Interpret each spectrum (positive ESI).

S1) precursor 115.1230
55.0293|0.03
55.9346|0.05
56.0497|0.56 = C3H6N+ loss of C3H9N
57.0701|0.03 = C4H9+ loss of C2H6N2
58.0653|0.05 = C3H8N+ loss of C3H7N
59.0605|0.18 = C2H7N2+ loss of C4H8
60.0446|0.04
60.0809|0.02 = C3H10N+ loss of C3H5N
69.0447|0.05
69.0699|0.05 = C5H9+ loss of CH6N2
70.0651|0.30 = C4H8N+ loss of C2H7N
71.0604|0.03 = C3H7N2+ loss of C3H8
72.0807|0.06 = C4H10N+ loss of C2H5N
73.0759|0.17 = C3H9N2+ loss of C3H6
74.0599|0.05
74.0963|0.03 = C4H12N+ loss of C2H3N
84.0807|0.10 = C5H10N+ loss of CH5N
88.0756|0.24
97.0760|0.25
98.0600|0.03
98.0963|0.05 = C6H12N+ loss of NH3
115.1229|1.00 = precursor
Assignment: Likely formula C6H14N2 ([M+H]+, ion C6H15N2+). Confidence 0.91. Observed at 1.1 min.

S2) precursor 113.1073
54.0341|0.02 = C3H4N+ loss of C3H9N
55.0544|0.05 = C4H7+ loss of C2H6N2
56.0497|0.05 = C3H6N+ loss of C3H7N
57.0337|0.01
57.0448|0.01 = C2H5N2+ loss of C4H8
57.0700|0.02 = C4H9+ loss of C2H4N2
58.0653|0.17 = C3H8N+ loss of C3H5N
59.0605|0.01 = C2H7N2+ loss of C4H6
60.0445|0.03
67.0543|0.01 = C5H7+ loss of CH6N2
68.0495|0.05 = C4H6N+ loss of C2H7N
69.0449|0.01 = C3H5N2+ loss of C3H8
69.0698|0.02 = C5H9+ loss of CH4N2
70.0651|0.02 = C4H8N+ loss of C2H5N
71.0603|0.05 = C3H7N2+ loss of C3H6
71.9401|0.02
72.0443|0.01
72.0807|0.05 = C4H10N+ loss of C2H3N
72.9370|0.02
82.0650|0.03 = C5H8N+ loss of CH5N
83.0602|0.01 = C4H7N2+ loss of C2H6
84.0807|0.01 = C5H10N+ loss of CH3N
85.0646|0.01
85.0760|0.05 = C4H9N2+ loss of C2H4
86.0599|0.12
90.9478|0.01
95.0603|0.02
96.0443|0.01
96.0807|0.04 = C6H10N+ loss of NH3
113.1072|1.00 = precursor
Assignment: Likely formula C6H12N2 ([M+H]+, ion C6H13N2+). Confidence 0.94. Observed at 1.1 min.

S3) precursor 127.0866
56.0497|0.05 = C3H6N+ loss of C3H5NO
58.0653|1.00 = C3H8N+ loss of C3H3NO
72.0807|0.04 = C4H10N+ loss of C2HNO
82.0650|0.05 = C5H8N+ loss of CH3NO
85.0759|0.05 = C4H9N2+ loss of C2H2O
100.0756|0.42 = C5H10NO+ loss of HCN
127.0865|0.14 = precursor
Assignment: Composition C6H11N2O+; not identified further. Confidence 0.99. Observed at 1.1 min.

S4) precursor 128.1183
55.0545|0.05 = C4H7+ loss of C2H7N3
56.0497|0.47 = C3H6N+ loss of C3H8N2
57.0448|0.03 = C2H5N2+ loss of C4H9N
58.0653|0.35 = C3H8N+ loss of C3H6N2
59.0603|0.06 = C2H7N2+ loss of C4H7N
59.0687|0.16
60.0446|0.03
68.0495|0.03 = C4H6N+ loss of C2H8N2
69.0447|0.06 = C3H5N2+ loss of C3H9N
69.0699|0.06 = C5H9+ loss of CH5N3
70.0651|0.26 = C4H8N+ loss of C2H6N2
71.0604|0.06 = C3H7N2+ loss of C3H7N
72.0444|0.03
72.0807|0.14 = C4H10N+ loss of C2H4N2
73.0760|0.16 = C3H9N2+ loss of C3H5N
82.0651|0.09 = C5H8N+ loss of CH6N2
83.0494|0.03
83.0603|0.19 = C4H7N2+ loss of C2H7N
83.0855|0.08
84.0807|0.13 = C5H10N+ loss of CH4N2
85.0760|0.17 = C4H9N2+ loss of C2H5N
86.0600|0.05
86.0712|0.02 = C3H8N3+ loss of C3H6
86.0964|0.10 = C5H12N+ loss of CH2N2
87.0916|0.04 = C4H11N2+ loss of C2H3N
97.0760|0.14 = C5H9N2+ loss of CH5N
99.0552|0.03
99.0916|0.09 = C5H11N2+ loss of CH3N
100.0756|0.07
101.0711|0.06
101.0790|0.11
101.1074|0.04 = C5H13N2+ loss of HCN
110.0715|0.03
111.0554|0.04
111.0916|0.36 = C6H11N2+ loss of NH3
128.1181|1.00 = precursor
Assignment: Composition C6H14N3+; not identified further. Confidence 0.99. Observed at 1.1 min.

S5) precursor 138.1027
54.0341|0.03 = C3H4N+ loss of C4H8N2
55.0545|0.05 = C4H7+ loss of C3H5N3
56.0497|0.16 = C3H6N+ loss of C4H6N2
57.0450|0.05 = C2H5N2+ loss of C5H7N
58.0653|0.09 = C3H8N+ loss of C4H4N2
68.0495|0.10 = C4H6N+ loss of C3H6N2
69.0447|0.08 = C3H5N2+ loss of C4H7N
70.0651|0.12 = C4H8N+ loss of C3H4N2
71.0603|0.05 = C3H7N2+ loss of C4H5N
80.0493|0.03 = C5H6N+ loss of C2H6N2
82.0650|0.10 = C5H8N+ loss of C2H4N2
83.0603|0.43 = C4H7N2+ loss of C3H5N
84.0805|0.03 = C5H10N+ loss of C2H2N2
94.0650|0.08 = C6H8N+ loss of CH4N2
95.0602|0.04 = C5H7N2+ loss of C2H5N
97.0760|0.35 = C5H9N2+ loss of C2H3N
111.0916|0.71 = C6H11N2+ loss of HCN
121.0760|0.05 = C7H9N2+ loss of NH3
138.1025|1.00 = precursor
Assignment: Composition C7H12N3+; not identified further. Confidence 1.00. Observed at 1.0 min.

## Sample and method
Acquired on: Q Exactive
Study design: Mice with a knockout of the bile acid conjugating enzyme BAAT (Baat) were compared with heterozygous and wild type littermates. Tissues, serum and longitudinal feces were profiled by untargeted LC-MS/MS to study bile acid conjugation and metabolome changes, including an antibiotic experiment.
Run type: blank
Dataset: BAAT knockout mouse metabolome
Keywords: Mouse, bile acid, BAAT
Accession: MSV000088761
